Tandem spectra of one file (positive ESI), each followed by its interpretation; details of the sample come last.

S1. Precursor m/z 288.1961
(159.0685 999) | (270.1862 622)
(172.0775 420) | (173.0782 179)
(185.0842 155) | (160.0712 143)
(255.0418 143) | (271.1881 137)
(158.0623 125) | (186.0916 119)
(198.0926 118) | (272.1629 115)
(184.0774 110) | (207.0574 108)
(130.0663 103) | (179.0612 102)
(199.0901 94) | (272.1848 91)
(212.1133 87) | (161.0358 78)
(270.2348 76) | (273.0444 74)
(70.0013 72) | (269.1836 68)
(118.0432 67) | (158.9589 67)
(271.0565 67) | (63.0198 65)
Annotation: Ion formula C18H26NO2+; adduct and structure open. Estimated probability 0.98. RT 290 s.
Annotated peaks: 272.1629 C17H22NO2+; 270.1862 C18H24NO+; 186.0916 C12H12NO+; 130.0663 C9H8N+

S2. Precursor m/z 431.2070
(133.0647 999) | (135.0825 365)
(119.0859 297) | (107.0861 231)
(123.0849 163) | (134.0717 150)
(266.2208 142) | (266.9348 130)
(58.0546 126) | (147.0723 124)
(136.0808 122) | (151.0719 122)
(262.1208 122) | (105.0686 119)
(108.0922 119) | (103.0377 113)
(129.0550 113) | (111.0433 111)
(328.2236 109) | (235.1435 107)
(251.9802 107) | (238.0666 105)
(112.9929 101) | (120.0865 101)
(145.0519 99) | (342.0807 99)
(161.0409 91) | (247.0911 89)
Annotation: Ion formula C24H31O7+; adduct and structure open. Estimated probability 0.95. RT 364 s.
Annotated peaks: 133.0647 C9H9O+; 129.0550 C6H9O3+; 119.0859 C9H11+; 111.0433 C6H7O2+; 107.0861 C8H11+; 105.0686 C8H9+; 103.0377 C4H7O3+

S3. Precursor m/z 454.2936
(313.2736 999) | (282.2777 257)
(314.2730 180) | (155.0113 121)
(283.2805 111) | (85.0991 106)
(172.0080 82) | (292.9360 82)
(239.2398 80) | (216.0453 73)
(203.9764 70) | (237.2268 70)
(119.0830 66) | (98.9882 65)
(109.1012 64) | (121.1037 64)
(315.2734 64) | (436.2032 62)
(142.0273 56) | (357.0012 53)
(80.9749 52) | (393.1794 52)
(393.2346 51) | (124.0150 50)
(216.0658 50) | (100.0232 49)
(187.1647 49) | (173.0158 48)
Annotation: Level 3: LPE 16:0 | C21H44NO7P | [M+H]+. RT 402 s.
Annotated peaks: 313.2736 C19H37O3+; 282.2777 C18H36NO+; 155.0113 C3H8O5P+; 142.0273 C2H9NO4P+; 124.0150 C2H7NO3P+; 109.1012 C8H13+; 80.9749 H2O3P+

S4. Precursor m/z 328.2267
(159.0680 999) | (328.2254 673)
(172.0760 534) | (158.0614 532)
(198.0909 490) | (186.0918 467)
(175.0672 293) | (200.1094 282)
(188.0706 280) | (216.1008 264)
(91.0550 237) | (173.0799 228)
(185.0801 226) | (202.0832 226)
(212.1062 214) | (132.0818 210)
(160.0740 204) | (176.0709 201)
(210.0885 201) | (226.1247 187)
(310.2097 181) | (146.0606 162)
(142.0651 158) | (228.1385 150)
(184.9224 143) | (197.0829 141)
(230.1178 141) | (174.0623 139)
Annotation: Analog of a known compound (CCCCCC=CCc1c(C)c(O)c2ccccc2[n+]1[O-]); mass difference +42.0470, +C3H6. Formula C21H29NO2, [M+H]+. Treat the relationship as a lead only. RT 418 s.
Annotated peaks: 328.2254 precursor; 230.1178 C14H16NO2+; 228.1385 C15H18NO+; 216.1008 C13H14NO2+; 212.1062 C14H14NO+; 198.0909 C13H12NO+; 188.0706 C11H10NO2+; 186.0918 C12H12NO+; 176.0709 C10H10NO2+; 172.0760 C11H10NO+; 158.0614 C10H8NO+; 146.0606 C9H8NO+; 132.0818 C9H10N+

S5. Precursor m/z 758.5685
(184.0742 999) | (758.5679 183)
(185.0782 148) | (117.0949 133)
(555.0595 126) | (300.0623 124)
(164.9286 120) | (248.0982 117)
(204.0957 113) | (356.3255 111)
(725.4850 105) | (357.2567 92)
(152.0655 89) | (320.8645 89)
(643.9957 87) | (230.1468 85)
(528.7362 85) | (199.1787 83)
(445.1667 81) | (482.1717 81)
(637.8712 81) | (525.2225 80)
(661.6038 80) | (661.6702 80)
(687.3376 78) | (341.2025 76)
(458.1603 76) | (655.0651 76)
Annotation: PC 34:2, C42H80NO8P, [M+H]+; phosphatidylcholine by its class-specific fragments. RT 431 s.
Annotated peaks: 758.5679 precursor; 300.0623 C12H15NO6P+

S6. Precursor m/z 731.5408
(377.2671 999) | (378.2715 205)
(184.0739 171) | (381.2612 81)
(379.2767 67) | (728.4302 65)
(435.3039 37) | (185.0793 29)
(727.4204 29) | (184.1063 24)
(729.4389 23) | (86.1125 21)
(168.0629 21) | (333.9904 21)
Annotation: Ion formula C42H76NaO8+; adduct and structure open. Estimated probability 0.94. RT 477 s.

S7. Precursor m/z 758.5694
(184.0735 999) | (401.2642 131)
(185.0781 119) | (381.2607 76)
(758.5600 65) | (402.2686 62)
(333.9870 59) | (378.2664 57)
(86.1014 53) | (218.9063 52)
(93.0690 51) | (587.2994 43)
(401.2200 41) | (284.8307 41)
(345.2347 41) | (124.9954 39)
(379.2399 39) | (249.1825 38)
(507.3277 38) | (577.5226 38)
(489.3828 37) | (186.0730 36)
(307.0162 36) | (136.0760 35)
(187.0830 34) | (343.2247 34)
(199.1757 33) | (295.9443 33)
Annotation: Lipid: PC 34:2 (C42H80NO8P, [M+H]+). Only the total of carbons and double bonds is known. RT 479 s.
Annotated peaks: 401.2642 C18H42O7P+; 378.2664 C22H36NO4+; 184.0735 C5H15NO4P+; 93.0690 C7H9+

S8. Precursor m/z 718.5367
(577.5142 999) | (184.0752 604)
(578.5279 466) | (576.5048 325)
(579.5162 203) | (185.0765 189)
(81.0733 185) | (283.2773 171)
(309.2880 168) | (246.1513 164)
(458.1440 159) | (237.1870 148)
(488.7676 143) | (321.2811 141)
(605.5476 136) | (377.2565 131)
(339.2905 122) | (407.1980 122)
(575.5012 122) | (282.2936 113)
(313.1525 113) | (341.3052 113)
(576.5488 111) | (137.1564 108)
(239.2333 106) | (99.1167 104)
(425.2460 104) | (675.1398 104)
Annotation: Ion formula C39H77NO8P+; adduct and structure open. Estimated probability 1.00. RT 493 s.
Annotated peaks: 578.5279 C33H73NO4P+; 575.5012 C37H67O4+; 341.3052 C21H41O3+; 339.2905 C21H39O3+; 321.2811 C21H37O2+; 237.1870 C15H25O2+; 184.0752 C12H10NO+; 99.1167 C7H15+

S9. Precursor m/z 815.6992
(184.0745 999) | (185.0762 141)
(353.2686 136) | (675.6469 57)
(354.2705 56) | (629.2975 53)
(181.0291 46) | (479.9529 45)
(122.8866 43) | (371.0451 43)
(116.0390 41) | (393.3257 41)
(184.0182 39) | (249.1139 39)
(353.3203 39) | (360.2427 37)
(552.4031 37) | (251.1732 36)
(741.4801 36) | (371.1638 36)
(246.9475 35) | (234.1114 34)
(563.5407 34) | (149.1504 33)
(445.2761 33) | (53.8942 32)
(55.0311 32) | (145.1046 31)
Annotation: SM 42:1;O2, C47H95N2O6P, [M+H]+; sphingomyelin by its class-specific fragments. Only the total of carbons and double bonds is known. RT 504 s.
Annotated peaks: 675.6469 C41H88O4P+

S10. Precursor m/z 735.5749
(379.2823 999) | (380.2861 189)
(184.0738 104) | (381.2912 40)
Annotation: Ion formula C42H80NaO8+; adduct and structure open. Estimated probability 0.95. RT 508 s.

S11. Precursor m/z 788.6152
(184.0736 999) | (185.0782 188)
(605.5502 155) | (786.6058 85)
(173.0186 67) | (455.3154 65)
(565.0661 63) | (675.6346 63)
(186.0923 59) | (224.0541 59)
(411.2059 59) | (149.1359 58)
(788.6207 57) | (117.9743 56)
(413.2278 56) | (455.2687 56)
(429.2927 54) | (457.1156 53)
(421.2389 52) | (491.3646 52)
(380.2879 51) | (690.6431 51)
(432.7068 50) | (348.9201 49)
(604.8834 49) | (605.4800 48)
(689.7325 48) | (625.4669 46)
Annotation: phosphatidylcholine; PC 36:1; C44H86NO8P; [M+H]+. RT 510 s.
Annotated peaks: 788.6207 precursor; 690.6431 C44H84NO4+; 605.5502 C39H73O4+; 455.3154 C22H48O7P+; 224.0541 C10H10NO5+; 186.0923 C12H12NO+; 184.0736 C5H15NO4P+

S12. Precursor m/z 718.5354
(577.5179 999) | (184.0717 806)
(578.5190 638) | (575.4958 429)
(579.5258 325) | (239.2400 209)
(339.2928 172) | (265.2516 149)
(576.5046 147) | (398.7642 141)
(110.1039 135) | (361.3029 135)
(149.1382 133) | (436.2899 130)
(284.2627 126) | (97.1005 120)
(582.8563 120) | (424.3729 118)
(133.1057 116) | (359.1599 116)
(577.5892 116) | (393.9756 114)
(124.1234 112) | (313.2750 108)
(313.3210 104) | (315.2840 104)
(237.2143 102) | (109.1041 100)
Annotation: Ion formula C39H77NO8P+; adduct and structure open. Estimated probability 0.97. RT 524 s.
Annotated peaks: 577.5179 C37H69O4+; 359.1599 C17H28O6P+; 313.2750 C19H37O3+; 265.2516 C18H33O+; 97.1005 C7H13+

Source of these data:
Species named by the depositors: Homo sapiens
Mass spectrometer: maXis
Study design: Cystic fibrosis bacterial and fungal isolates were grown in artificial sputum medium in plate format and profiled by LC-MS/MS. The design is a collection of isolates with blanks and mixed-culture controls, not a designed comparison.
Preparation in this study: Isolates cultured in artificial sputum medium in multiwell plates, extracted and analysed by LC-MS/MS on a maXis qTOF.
Material: culture
Medium: artificial sputum medium
Dataset: CF Strains ASM Media
